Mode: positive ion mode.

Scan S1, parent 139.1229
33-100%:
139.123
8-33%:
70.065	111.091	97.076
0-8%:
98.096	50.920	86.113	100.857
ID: The ion is C8H15N2+. (p = 0.99). tR 10.7 min.
Peaks: 139.123 = precursor; 111.091 = C6H11N2+ (loss of C2H4); 98.096 = C6H12N+ (loss of C2H3N); 97.076 = C5H9N2+ (loss of C3H6); 70.065 = C4H8N+ (loss of C4H7N)

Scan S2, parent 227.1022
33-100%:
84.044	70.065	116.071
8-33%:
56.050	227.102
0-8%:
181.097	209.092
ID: Neutral formula C10H14N2O4 ([M+H]+); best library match PyroGlu-Pro, SMILES C1CC(=O)NC1C(=O)N1CCCC1C(=O)O. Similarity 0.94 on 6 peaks. tR 10.6 min.
Peaks: 227.102 = precursor; 209.092 = C10H13N2O3+ (loss of H2O); 181.097 = C9H13N2O2+ (loss of CH2O2); 116.071 = C5H10NO2+; 84.044 = C4H6NO+ (*C1CCC(=O)N1); 70.065 = C4H8N+ pyrrolinium (proline/pyrrolidine immonium); 56.050 = C3H6N+

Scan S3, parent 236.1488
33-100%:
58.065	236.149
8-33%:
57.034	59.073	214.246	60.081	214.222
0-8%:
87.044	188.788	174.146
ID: The ion is C10H22NO5+. (p = 1.00). tR 10.5 min.
Structure candidates for C10H22NO5 [M]+, most likely first: COC1OC(C[N+](C)(C)C)C(O)C(O)C1O (0.15); COC1OC(CO)C(O)C(O)C1[N+](C)(C)C (0.12); C[N+](C)(C)CC(O)CC(=O)OCC(O)CO (in silico) (0.04); other (0.69)
Peaks: 236.149 = precursor; 87.044 = C4H7O2+; 60.081 = C3H10N+; 58.065 = C3H8N+; 57.034 = C3H5O+

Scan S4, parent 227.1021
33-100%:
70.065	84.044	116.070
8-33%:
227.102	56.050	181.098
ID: [M+H]+, C10H14N2O4, O=C1CCC(C(=O)N2CCCC2C(=O)O)N1, PyroGlu-Pro [level 2]. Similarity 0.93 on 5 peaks. tR 11.2 min.
Peaks: 227.102 = precursor; 181.098 = C9H13N2O2+ (loss of CH2O2); 116.070 = C5H10NO2+; 84.044 = C4H6NO+ (*C1CCC(=O)N1); 70.065 = C4H8N+ pyrrolinium (proline/pyrrolidine immonium); 56.050 = C3H6N+

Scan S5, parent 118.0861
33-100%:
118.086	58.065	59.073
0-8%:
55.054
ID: The ion is C5H12NO2+. (p = 1.00). tR 11.5 min.
Peaks: 118.086 = precursor; 58.065 = C3H8N+ (loss of C2H4O2); 55.054 = C4H7+ (loss of CH5NO2)

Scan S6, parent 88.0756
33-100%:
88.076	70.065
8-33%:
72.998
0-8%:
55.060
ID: Ion C4H10NO+, likely [M+H]+ of C4H9NO; structure open. (p = 0.97). tR 10.5 min.
Structure candidates for C4H9NO [M+H]+, most likely first: 2-(1-Aziridinyl)ethanol, OCCN1CC1 (0.26); 1-aminocyclobutan-1-ol, NC1(O)CCC1 (0.06); 1-(methylamino)prop-2-en-1-ol, C=CC(O)NC (0.04); other (0.64)
Peaks: 88.076 = precursor; 70.065 = C4H8N+ (loss of H2O)

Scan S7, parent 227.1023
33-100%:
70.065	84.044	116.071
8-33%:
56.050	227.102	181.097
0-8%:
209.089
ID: [M+H]+, C10H14N2O4, O=C1CCC(C(=O)N2CCCC2C(=O)O)N1, PyroGlu-Pro [level 2]. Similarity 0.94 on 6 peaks. tR 10.7 min.
Peaks: 227.102 = precursor; 181.097 = C9H13N2O2+ (loss of CH2O2); 116.071 = C5H10NO2+; 84.044 = C4H6NO+ (*C1CCC(=O)N1); 70.065 = C4H8N+ pyrrolinium (proline/pyrrolidine immonium); 56.050 = C3H6N+

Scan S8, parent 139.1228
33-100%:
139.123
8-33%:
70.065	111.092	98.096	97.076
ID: The ion is C8H15N2+. (p = 1.00). tR 11.4 min.
Peaks: 139.123 = precursor; 111.092 = C6H11N2+ (loss of C2H4); 98.096 = C6H12N+ (loss of C2H3N); 97.076 = C5H9N2+ (loss of C3H6); 70.065 = C4H8N+ (loss of C4H7N)

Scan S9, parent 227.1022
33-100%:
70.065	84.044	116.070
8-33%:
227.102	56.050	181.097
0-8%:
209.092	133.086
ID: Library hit: PyroGlu-Pro; C10H14N2O4; [M+H]+; O=C1CCC(C(=O)N2CCCC2C(=O)O)N1. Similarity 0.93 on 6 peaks. tR 10.5 min.
Peaks: 227.102 = precursor; 209.092 = C10H13N2O3+ (loss of H2O); 181.097 = C9H13N2O2+ (loss of CH2O2); 116.070 = C5H10NO2+; 84.044 = C4H6NO+ (*C1CCC(=O)N1); 70.065 = C4H8N+ pyrrolinium (proline/pyrrolidine immonium); 56.050 = C3H6N+

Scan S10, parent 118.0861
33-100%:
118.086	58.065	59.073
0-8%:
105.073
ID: The ion is C5H12NO2+. Class: Carboxylic acids and derivatives. (p = 1.00). tR 11.6 min.
Peaks: 118.086 = precursor; 58.065 = C3H8N+ (loss of C2H4O2)

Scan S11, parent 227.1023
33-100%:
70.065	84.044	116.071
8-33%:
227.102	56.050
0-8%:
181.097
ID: Putatively PyroGlu-Pro (C10H14N2O4, [M+H]+): O=C1CCC(C(=O)N2CCCC2C(=O)O)N1. Compound class: Carboxylic acids and derivatives. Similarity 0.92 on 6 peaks. tR 10.9 min.
Peaks: 227.102 = precursor; 181.097 = C9H13N2O2+ (loss of CH2O2); 116.071 = C5H10NO2+; 84.044 = C4H6NO+ (*C1CCC(=O)N1); 70.065 = C4H8N+ pyrrolinium (proline/pyrrolidine immonium); 56.050 = C3H6N+

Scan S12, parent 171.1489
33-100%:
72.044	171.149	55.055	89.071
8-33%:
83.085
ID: Ion C9H19N2O+, likely [M+H]+ of C9H18N2O; structure open. (p = 0.98). tR 11.2 min.
Structure candidates for C9H18N2O [M+H]+, most likely first: 3-Cyclohexyl-1,1-dimethylurea, CN(C)C(=O)NC1CCCCC1 (0.26); other (0.74)
Peaks: 171.149 = precursor; 89.071 = C3H9N2O+ (loss of C6H10); 83.085 = C6H11+ (loss of C3H8N2O); 72.044 = C3H6NO+ (loss of C6H13N); 55.055 = C4H7+

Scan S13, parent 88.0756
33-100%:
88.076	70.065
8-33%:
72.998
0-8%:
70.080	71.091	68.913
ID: Ion C4H10NO+, likely [M+H]+ of C4H9NO; structure open. (p = 0.98). tR 11.3 min.
Structure candidates for C4H9NO [M+H]+, most likely first: 2-(1-Aziridinyl)ethanol, OCCN1CC1 (0.27); 3-aminobut-3-en-2-ol, C=C(N)C(C)O (0.06); (1-methylaziridin-2-yl)methanol, CN1CC1CO (0.06); other (0.61)
Peaks: 88.076 = precursor; 70.065 = C4H8N+ (loss of H2O)

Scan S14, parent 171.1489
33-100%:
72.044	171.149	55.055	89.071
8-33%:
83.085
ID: Ion C9H19N2O+, likely [M+H]+ of C9H18N2O; structure open. (p = 0.98). tR 10.4 min.
Structure candidates for C9H18N2O [M+H]+, most likely first: 3-Cyclohexyl-1,1-dimethylurea, CN(C)C(=O)NC1CCCCC1 (0.26); other (0.74)
Peaks: 171.149 = precursor; 89.071 = C3H9N2O+ (loss of C6H10); 83.085 = C6H11+ (loss of C3H8N2O); 72.044 = C3H6NO+ (loss of C6H13N); 55.055 = C4H7+

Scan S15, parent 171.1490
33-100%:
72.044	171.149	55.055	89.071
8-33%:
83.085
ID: Ion C9H19N2O+, likely [M+H]+ of C9H18N2O; structure open. (p = 0.98). tR 11.6 min.
Structure candidates for C9H18N2O [M+H]+, most likely first: 3-Cyclohexyl-1,1-dimethylurea, CN(C)C(=O)NC1CCCCC1 (0.26); other (0.74)
Peaks: 171.149 = precursor; 89.071 = C3H9N2O+ (loss of C6H10); 83.085 = C6H11+ (loss of C3H8N2O); 72.044 = C3H6NO+ (loss of C6H13N); 55.055 = C4H7+

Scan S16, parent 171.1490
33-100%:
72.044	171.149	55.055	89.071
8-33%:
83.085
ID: Ion C9H19N2O+, likely [M+H]+ of C9H18N2O; structure open. (p = 0.98). tR 11.1 min.
Structure candidates for C9H18N2O [M+H]+, most likely first: 3-Cyclohexyl-1,1-dimethylurea, CN(C)C(=O)NC1CCCCC1 (0.26); other (0.74)
Peaks: 171.149 = precursor; 89.071 = C3H9N2O+ (loss of C6H10); 83.085 = C6H11+ (loss of C3H8N2O); 72.044 = C3H6NO+ (loss of C6H13N); 55.055 = C4H7+

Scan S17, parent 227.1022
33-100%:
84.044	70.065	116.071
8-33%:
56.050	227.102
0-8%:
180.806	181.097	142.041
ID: PyroGlu-Pro, C10H14N2O4, [M+H]+, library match (level 2). SMILES O=C1CCC(C(=O)N2CCCC2C(=O)O)N1. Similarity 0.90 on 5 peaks. tR 11.0 min.
Peaks: 227.102 = precursor; 181.097 = C9H13N2O2+ (loss of CH2O2); 116.071 = C5H10NO2+; 84.044 = C4H6NO+ (*C1CCC(=O)N1); 70.065 = C4H8N+ pyrrolinium (proline/pyrrolidine immonium); 56.050 = C3H6N+

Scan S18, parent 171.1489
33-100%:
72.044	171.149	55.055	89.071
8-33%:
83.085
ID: Ion C9H19N2O+, likely [M+H]+ of C9H18N2O; structure open. (p = 0.98). tR 10.8 min.
Structure candidates for C9H18N2O [M+H]+, most likely first: 3-Cyclohexyl-1,1-dimethylurea, CN(C)C(=O)NC1CCCCC1 (0.26); other (0.74)
Peaks: 171.149 = precursor; 89.071 = C3H9N2O+ (loss of C6H10); 83.085 = C6H11+ (loss of C3H8N2O); 72.044 = C3H6NO+ (loss of C6H13N); 55.055 = C4H7+

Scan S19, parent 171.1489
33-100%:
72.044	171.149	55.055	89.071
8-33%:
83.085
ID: Ion C9H19N2O+, likely [M+H]+ of C9H18N2O; structure open. (p = 0.98). tR 10.5 min.
Structure candidates for C9H18N2O [M+H]+, most likely first: 3-Cyclohexyl-1,1-dimethylurea, CN(C)C(=O)NC1CCCCC1 (0.26); other (0.74)
Peaks: 171.149 = precursor; 89.071 = C3H9N2O+ (loss of C6H10); 83.085 = C6H11+ (loss of C3H8N2O); 72.044 = C3H6NO+ (loss of C6H13N); 55.055 = C4H7+

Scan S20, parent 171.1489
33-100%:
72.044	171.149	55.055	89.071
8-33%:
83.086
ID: Ion C9H19N2O+, likely [M+H]+ of C9H18N2O; structure open. (p = 0.98). tR 11.4 min.
Structure candidates for C9H18N2O [M+H]+, most likely first: 3-Cyclohexyl-1,1-dimethylurea, CN(C)C(=O)NC1CCCCC1 (0.26); other (0.74)
Peaks: 171.149 = precursor; 89.071 = C3H9N2O+ (loss of C6H10); 83.086 = C6H11+ (loss of C3H8N2O); 72.044 = C3H6NO+ (loss of C6H13N); 55.055 = C4H7+

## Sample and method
Acquired on: Q Exactive
Method: positive mode, MS2
Run type: pooled QC
Title: "BeerOmics" Cold Spring Harbor metabolomics course
